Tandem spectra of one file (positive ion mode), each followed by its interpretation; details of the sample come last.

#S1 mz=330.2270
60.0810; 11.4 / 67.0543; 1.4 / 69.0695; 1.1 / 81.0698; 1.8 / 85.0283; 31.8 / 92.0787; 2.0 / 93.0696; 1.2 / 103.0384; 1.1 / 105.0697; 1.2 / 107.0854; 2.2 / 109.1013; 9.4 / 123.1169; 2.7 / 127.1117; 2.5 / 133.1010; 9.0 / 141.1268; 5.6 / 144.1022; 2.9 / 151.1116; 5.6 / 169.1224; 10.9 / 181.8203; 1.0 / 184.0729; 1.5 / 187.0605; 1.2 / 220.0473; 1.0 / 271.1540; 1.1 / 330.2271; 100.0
[M+H]+ of CAR 10:1;O, C17H31NO5 (rule-based lipid annotation). It comes off at 687 s.
Peak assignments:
  m/z 60.0810 C3H10N+
  m/z 67.0543 C5H7+
  m/z 81.0698 C6H9+
  m/z 85.0283 C4H5O2+
  m/z 107.0854 C8H11+
  m/z 109.1013 C8H13+
  m/z 123.1169 C9H15+
  m/z 127.1117 C8H15O+
  m/z 133.1010 C10H13+ (loss of C7H19NO5)
  m/z 141.1268 C9H17O+ (loss of C8H15NO4)
  m/z 144.1022 C7H14NO2+ (loss of C10H18O3)
  m/z 151.1116 C10H15O+ (loss of C7H17NO4)
  m/z 169.1224 C10H17O2+ (loss of C7H15NO3)
  m/z 330.2271 C17H32NO5+ (precursor)

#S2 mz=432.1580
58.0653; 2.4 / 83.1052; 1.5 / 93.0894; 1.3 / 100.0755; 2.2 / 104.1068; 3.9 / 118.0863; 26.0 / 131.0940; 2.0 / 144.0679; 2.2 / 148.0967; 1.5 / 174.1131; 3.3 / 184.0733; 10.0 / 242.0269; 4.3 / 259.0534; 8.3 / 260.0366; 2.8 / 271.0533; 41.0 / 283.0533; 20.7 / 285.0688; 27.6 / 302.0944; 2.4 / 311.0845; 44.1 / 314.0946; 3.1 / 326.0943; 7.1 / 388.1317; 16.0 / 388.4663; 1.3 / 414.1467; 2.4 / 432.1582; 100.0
Ion C21H26N3O5S+, likely [M+H]+ of C21H25N3O5S; structure open. It comes off at 677 s.
Peak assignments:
  m/z 58.0653 C3H8N+
  m/z 100.0755 C5H10NO+
  m/z 104.1068 C5H14NO+
  m/z 118.0863 C5H12NO2+
  m/z 174.1131 C8H16NO3+
  m/z 184.0733 C9H12O4+•
  m/z 242.0269 C13H8NO2S+ (loss of C8H18N2O3)
  m/z 259.0534 C13H11N2O2S+ (loss of C8H15NO3)
  m/z 260.0366 C13H10NO3S+ (loss of C8H16N2O2)
  m/z 271.0533 C14H11N2O2S+ (loss of C7H15NO3)
  m/z 283.0533 C15H11N2O2S+ (loss of C6H15NO3)
  m/z 285.0688 C15H13N2O2S+ (loss of C6H13NO3)
  m/z 302.0944 C15H16N3O2S+ (loss of C6H10O3)
  m/z 311.0845 C17H15N2O2S+ (loss of C4H11NO3)
  m/z 314.0946 C16H16N3O2S+ (loss of C5H10O3)
  m/z 326.0943 C17H16N3O2S+ (loss of C4H10O3)
  m/z 388.1317 C19H22N3O4S+ (loss of C2H4O)
  m/z 414.1467 C21H24N3O4S+ (loss of H2O)
  m/z 432.1582 C21H26N3O5S+ (precursor)

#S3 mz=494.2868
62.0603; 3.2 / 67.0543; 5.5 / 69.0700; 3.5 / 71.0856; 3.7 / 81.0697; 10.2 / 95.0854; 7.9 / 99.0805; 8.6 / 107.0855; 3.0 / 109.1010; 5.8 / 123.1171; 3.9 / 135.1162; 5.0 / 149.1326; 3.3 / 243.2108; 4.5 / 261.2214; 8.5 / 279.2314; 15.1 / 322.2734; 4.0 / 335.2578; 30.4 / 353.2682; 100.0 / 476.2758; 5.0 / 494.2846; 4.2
The ion is C23H45NO8P+. Likely class: Glycerophospholipids. It comes off at 699 s.
Peak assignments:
  m/z 67.0543 C5H7+
  m/z 81.0697 C6H9+
  m/z 95.0854 C7H11+
  m/z 99.0805 C6H11O+
  m/z 109.1010 C8H13+
  m/z 135.1162 C10H15+
  m/z 243.2108 C18H27+
  m/z 261.2214 C18H29O+
  m/z 279.2314 C18H31O2+
  m/z 335.2578 C21H35O3+ (loss of C2H10NO5P)
  m/z 353.2682 C21H37O4+ (loss of C2H8NO4P)
  m/z 476.2758 C23H43NO7P+ (loss of H2O)
  m/z 494.2846 C23H45NO8P+ (precursor)

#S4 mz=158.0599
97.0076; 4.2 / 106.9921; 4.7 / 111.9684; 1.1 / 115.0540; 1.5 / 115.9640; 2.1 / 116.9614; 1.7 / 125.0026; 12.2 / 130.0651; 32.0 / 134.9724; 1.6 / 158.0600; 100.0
The ion is C10H8NO+. It comes off at 668 s.
Peak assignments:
  m/z 115.0540 C9H7+ (loss of HNCO)
  m/z 130.0651 C9H8N+ (loss of CO)
  m/z 158.0600 C10H8NO+ (precursor)

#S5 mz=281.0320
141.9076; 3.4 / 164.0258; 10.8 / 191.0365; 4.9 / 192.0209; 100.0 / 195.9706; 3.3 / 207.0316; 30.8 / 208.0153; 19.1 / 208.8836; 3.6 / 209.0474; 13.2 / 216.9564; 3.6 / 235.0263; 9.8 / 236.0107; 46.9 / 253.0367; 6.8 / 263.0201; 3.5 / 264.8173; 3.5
The ion is C12H10ClN2O4+. It comes off at 681 s.
Possible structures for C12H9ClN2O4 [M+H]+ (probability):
  O=C1NC2(C(=O)O)CCC(=O)N2c2ccc(Cl)cc21 (0.10)
  not listed (0.90)
Peak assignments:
  m/z 164.0258 C9H7ClN+ (loss of C3H3NO4)
  m/z 191.0365 C10H8ClN2+ (loss of C2H2O4)
  m/z 192.0209 C10H7ClNO+ (loss of C2H3NO3)
  m/z 207.0316 C10H8ClN2O+ (loss of C2H2O3)
  m/z 208.0153 C10H7ClNO2+ (loss of C2H3NO2)
  m/z 209.0474 C10H10ClN2O+ (loss of C2O3)
  m/z 235.0263 C11H8ClN2O2+ (loss of CH2O2)
  m/z 236.0107 C11H7ClNO3+ (loss of CH3NO)
  m/z 253.0367 C11H10ClN2O3+ (loss of CO)

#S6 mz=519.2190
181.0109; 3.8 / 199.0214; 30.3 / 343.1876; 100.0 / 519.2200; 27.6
Ion C25H36NaO10+, likely [M+Na]+ of C25H36O10; structure open. It comes off at 683 s.
Peak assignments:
  m/z 199.0214 C6H8NaO6+
  m/z 343.1876 C19H28NaO4+ (loss of C6H8O6)
  m/z 519.2200 C25H36NaO10+ (precursor)

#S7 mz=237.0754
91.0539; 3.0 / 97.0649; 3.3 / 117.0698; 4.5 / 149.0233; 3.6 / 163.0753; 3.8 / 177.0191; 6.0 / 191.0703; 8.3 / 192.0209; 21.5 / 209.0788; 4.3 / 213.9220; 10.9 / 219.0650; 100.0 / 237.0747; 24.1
The ion is C12H13O5+. It comes off at 682 s.
Peak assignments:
  m/z 117.0698 C9H9+ (loss of C3H4O5)
  m/z 177.0191 C9H5O4+ (loss of C3H8O)
  m/z 191.0703 C11H11O3+ (loss of CH2O2)
  m/z 219.0650 C12H11O4+ (loss of H2O)
  m/z 237.0747 C12H13O5+ (precursor)

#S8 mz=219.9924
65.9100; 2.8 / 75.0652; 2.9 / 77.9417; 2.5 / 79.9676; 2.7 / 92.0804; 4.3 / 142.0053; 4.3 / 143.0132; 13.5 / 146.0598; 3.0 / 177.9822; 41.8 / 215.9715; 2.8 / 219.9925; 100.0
Ion C8H8Cl2NO2+, likely [M+H]+ of C8H7Cl2NO2; structure open. It comes off at 677 s.
Possible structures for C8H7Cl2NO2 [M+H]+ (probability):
  N-(3,5-dichloro-4-hydroxyphenyl)acetamide, CC(=O)Nc1cc(Cl)c(O)c(Cl)c1 (0.46)
  N-(2,5-dichloro-4-hydroxyphenyl)acetamide, CC(=O)Nc1cc(Cl)c(O)cc1Cl (0.03)
  not listed (0.51)
Peak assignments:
  m/z 142.0053 C6H5ClNO+ (loss of C2H3ClO)
  m/z 143.0132 C6H6ClNO+•
  m/z 177.9822 C6H6Cl2NO+ (loss of C2H2O)
  m/z 219.9925 C8H8Cl2NO2+ (precursor)

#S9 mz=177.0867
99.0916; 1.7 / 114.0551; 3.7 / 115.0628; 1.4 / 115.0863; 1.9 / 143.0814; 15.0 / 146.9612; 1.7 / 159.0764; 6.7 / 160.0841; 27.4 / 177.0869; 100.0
The ion is C6H13N2O4+. It comes off at 685 s.
Peak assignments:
  m/z 99.0916 C5H11N2+ (loss of CH2O4)
  m/z 114.0551 C5H8NO2+ (loss of CH5NO2)
  m/z 115.0863 C5H11N2O+ (loss of CH2O3)
  m/z 159.0764 C6H11N2O3+ (loss of H2O)
  m/z 177.0869 C6H13N2O4+ (precursor)

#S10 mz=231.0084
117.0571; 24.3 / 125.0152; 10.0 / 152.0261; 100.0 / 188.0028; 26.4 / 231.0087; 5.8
Ion C9H9Cl2N2O+, likely [M+H]+ of C9H8Cl2N2O; structure open. It comes off at 677 s.
Peak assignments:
  m/z 117.0571 C8H7N+•
  m/z 125.0152 C7H6Cl+ (loss of C2H3ClN2O)
  m/z 152.0261 C8H7ClN+ (loss of CH2ClNO)
  m/z 188.0028 C8H8Cl2N+ (loss of HNCO)
  m/z 231.0087 C9H9Cl2N2O+ (precursor)

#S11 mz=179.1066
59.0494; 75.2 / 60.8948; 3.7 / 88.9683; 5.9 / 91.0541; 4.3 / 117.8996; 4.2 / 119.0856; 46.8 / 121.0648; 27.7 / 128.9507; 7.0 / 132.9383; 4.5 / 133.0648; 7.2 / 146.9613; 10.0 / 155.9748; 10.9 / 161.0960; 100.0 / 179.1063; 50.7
Ion C11H15O2+, likely [M+H]+ of C11H14O2; structure open. It comes off at 717 s.
Possible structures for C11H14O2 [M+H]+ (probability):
  1-[4-(2-hydroxypropan-2-yl)phenyl]ethanone, CC(=O)c1ccc(C(C)(C)O)cc1 (0.31)
  1-[3-(2-hydroxypropan-2-yl)phenyl]ethanone, CC(=O)c1cccc(C(C)(C)O)c1 (0.08)
  not listed (0.61)
Peak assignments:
  m/z 59.0494 C3H7O+ (loss of C8H8O)
  m/z 91.0541 C7H7+ (loss of C4H8O2)
  m/z 119.0856 C9H11+ (loss of C2H4O2)
  m/z 121.0648 C8H9O+ (loss of C3H6O)
  m/z 133.0648 C9H9O+ (loss of C2H6O)
  m/z 161.0960 C11H13O+ (loss of H2O)
  m/z 179.1063 C11H15O2+ (precursor)

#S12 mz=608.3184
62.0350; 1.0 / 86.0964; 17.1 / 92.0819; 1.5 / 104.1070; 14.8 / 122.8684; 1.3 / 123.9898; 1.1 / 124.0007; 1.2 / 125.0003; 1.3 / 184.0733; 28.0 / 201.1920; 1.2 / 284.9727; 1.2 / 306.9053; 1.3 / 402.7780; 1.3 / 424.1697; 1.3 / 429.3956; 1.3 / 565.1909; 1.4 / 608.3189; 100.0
The ion is C28H51NO11P+. This ion alone may not settle the call. It comes off at 680 s.
Peak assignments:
  m/z 86.0964 C5H12N+
  m/z 104.1070 C5H14NO+
  m/z 125.0003 C2H6O4P+
  m/z 184.0733 C5H15NO4P+
  m/z 608.3189 C28H51NO11P+ (precursor)

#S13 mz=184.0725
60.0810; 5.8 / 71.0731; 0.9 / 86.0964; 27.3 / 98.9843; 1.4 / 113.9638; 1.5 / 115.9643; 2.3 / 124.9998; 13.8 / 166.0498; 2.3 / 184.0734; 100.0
The ion is C5H15NO4P+. It comes off at 700 s.
Peak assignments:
  m/z 60.0810 C3H10N+ (loss of C2H5O4P)
  m/z 86.0964 C5H12N+ (loss of H3PO4)
  m/z 98.9843 H4O4P+ (loss of C5H11N)
  m/z 124.9998 C2H6O4P+ (loss of C3H9N)
  m/z 184.0734 C5H15NO4P+ (precursor)

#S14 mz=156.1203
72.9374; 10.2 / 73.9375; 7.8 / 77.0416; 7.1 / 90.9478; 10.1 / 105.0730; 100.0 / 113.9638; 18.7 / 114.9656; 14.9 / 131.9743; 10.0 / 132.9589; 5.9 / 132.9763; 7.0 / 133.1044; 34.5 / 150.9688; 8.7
Unknown. It comes off at 709 s.

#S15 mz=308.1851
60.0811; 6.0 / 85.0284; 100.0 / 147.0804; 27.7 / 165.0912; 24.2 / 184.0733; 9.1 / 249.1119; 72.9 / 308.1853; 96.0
The ion is C17H26NO4+. It comes off at 695 s.
Peak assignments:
  m/z 60.0811 C3H10N+
  m/z 85.0284 C4H5O2+
  m/z 147.0804 C10H11O+ (loss of C7H15NO3)
  m/z 165.0912 C10H13O2+ (loss of C7H13NO2)
  m/z 249.1119 C14H17O4+ (loss of C3H9N)
  m/z 308.1853 C17H26NO4+ (precursor)

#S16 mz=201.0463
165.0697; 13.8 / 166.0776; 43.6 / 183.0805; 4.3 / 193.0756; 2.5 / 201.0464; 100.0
The ion is C13H10Cl+. It comes off at 684 s.
Peak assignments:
  m/z 165.0697 C13H9+ (loss of HCl)
  m/z 166.0776 C13H10+•
  m/z 201.0464 C13H10Cl+ (precursor)

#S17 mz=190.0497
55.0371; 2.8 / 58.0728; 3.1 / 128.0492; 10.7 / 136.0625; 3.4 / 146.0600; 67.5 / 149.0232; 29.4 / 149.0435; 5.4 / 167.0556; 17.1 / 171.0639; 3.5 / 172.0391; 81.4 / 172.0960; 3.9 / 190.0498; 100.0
The ion is C10H8NO3+. It comes off at 712 s.
Peak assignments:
  m/z 128.0492 C9H6N+ (loss of CH2O3)
  m/z 146.0600 C9H8NO+ (loss of CO2)
  m/z 149.0232 C8H5O3+ (loss of C2H3N)
  m/z 172.0391 C10H6NO2+ (loss of H2O)
  m/z 190.0498 C10H8NO3+ (precursor)

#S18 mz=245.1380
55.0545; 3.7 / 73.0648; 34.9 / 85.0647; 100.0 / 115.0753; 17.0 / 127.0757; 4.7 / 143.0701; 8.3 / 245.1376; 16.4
The ion is C12H21O5+. It comes off at 669 s.
Peak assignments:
  m/z 73.0648 C4H9O+ (loss of C8H12O4)
  m/z 85.0647 C5H9O+ (loss of C7H12O4)
  m/z 115.0753 C6H11O2+ (loss of C6H10O3)
  m/z 127.0757 C7H11O2+ (loss of C5H10O3)
  m/z 143.0701 C7H11O3+ (loss of C5H10O2)
  m/z 245.1376 C12H21O5+ (precursor)

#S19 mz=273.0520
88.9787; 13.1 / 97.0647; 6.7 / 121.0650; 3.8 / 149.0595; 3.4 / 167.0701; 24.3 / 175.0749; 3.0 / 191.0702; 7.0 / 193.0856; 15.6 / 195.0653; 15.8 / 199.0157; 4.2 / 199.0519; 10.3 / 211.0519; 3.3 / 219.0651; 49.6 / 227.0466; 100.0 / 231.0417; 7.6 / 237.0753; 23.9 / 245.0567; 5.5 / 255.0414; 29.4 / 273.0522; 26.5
The ion is C12H14ClO5+. It comes off at 680 s.
Peak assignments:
  m/z 88.9787 C3H2ClO+ (loss of C9H12O4)
  m/z 97.0647 C6H9O+ (loss of C6H5ClO4)
  m/z 167.0701 C9H11O3+ (loss of C3H3ClO2)
  m/z 191.0702 C11H11O3+ (loss of CH3ClO2)
  m/z 193.0856 C11H13O3+ (loss of CHClO2)
  m/z 195.0653 C10H11O4+ (loss of C2H3ClO)
  m/z 199.0157 C9H8ClO3+ (loss of C3H6O2)
  m/z 199.0519 C10H12ClO2+ (loss of C2H2O3)
  m/z 219.0651 C12H11O4+ (loss of H3ClO)
  m/z 227.0466 C11H12ClO3+ (loss of CH2O2)
  m/z 231.0417 C10H12ClO4+ (loss of C2H2O)
  m/z 237.0753 C12H13O5+ (loss of HCl)
  m/z 245.0567 C11H14ClO4+ (loss of CO)
  m/z 255.0414 C12H12ClO4+ (loss of H2O)
  m/z 273.0522 C12H14ClO5+ (precursor)

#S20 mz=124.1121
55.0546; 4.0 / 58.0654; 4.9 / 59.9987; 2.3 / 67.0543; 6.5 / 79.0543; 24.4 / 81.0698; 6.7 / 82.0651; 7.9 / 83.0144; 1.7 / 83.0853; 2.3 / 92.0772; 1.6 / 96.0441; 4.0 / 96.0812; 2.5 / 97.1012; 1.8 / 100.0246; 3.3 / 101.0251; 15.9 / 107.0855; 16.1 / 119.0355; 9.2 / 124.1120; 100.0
The ion is C8H14N+. It comes off at 728 s.
Peak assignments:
  m/z 55.0546 C4H7+ (loss of C4H7N)
  m/z 58.0654 C3H8N+ (loss of C5H6)
  m/z 67.0543 C5H7+ (loss of C3H7N)
  m/z 79.0543 C6H7+ (loss of C2H7N)
  m/z 81.0698 C6H9+ (loss of C2H5N)
  m/z 82.0651 C5H8N+ (loss of C3H6)
  m/z 83.0853 C6H11+ (loss of C2H3N)
  m/z 96.0812 C6H10N+ (loss of C2H4)
  m/z 97.1012 C7H13+ (loss of HCN)
  m/z 107.0855 C8H11+ (loss of NH3)
  m/z 124.1120 C8H14N+ (precursor)

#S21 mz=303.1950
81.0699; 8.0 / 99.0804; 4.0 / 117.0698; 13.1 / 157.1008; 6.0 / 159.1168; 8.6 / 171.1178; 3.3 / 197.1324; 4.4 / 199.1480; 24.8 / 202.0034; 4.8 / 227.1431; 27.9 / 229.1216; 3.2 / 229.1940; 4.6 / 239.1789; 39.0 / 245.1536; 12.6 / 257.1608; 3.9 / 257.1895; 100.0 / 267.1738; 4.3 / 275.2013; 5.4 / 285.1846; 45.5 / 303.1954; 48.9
The ion is C19H27O3+. It comes off at 683 s.
Peak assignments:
  m/z 81.0699 C6H9+
  m/z 117.0698 C9H9+ (loss of C10H18O3)
  m/z 157.1008 C12H13+ (loss of C7H14O3)
  m/z 159.1168 C12H15+ (loss of C7H12O3)
  m/z 197.1324 C15H17+ (loss of C4H10O3)
  m/z 199.1480 C15H19+ (loss of C4H8O3)
  m/z 227.1431 C16H19O+ (loss of C3H8O2)
  m/z 229.1940 C17H25+ (loss of C2H2O3)
  m/z 239.1789 C18H23+ (loss of CH2O2 + H2O)
  m/z 245.1536 C16H21O2+ (loss of C3H6O)
  m/z 257.1895 C18H25O+ (loss of CH2O2)
  m/z 267.1738 C19H23O+ (loss of 2 H2O)
  m/z 275.2013 C18H27O2+ (loss of CO)
  m/z 285.1846 C19H25O2+ (loss of H2O)
  m/z 303.1954 C19H27O3+ (precursor)

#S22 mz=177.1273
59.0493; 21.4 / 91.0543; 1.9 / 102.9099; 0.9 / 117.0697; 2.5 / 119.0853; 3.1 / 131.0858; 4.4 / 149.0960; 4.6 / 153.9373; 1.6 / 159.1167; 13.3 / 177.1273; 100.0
The ion is C12H17O+. It comes off at 698 s.
Peak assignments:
  m/z 59.0493 C3H7O+ (loss of C9H10)
  m/z 91.0543 C7H7+ (loss of C5H10O)
  m/z 117.0697 C9H9+ (loss of C3H8O)
  m/z 119.0853 C9H11+ (loss of C3H6O)
  m/z 131.0858 C10H11+ (loss of C2H6O)
  m/z 149.0960 C10H13O+ (loss of C2H4)
  m/z 159.1167 C12H15+ (loss of H2O)
  m/z 177.1273 C12H17O+ (precursor)

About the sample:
Organism: Homo sapiens
Preparation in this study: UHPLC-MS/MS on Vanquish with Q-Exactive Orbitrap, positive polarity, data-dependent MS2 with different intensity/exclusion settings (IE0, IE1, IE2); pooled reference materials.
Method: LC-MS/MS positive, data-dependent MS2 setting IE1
Material: plasma
Data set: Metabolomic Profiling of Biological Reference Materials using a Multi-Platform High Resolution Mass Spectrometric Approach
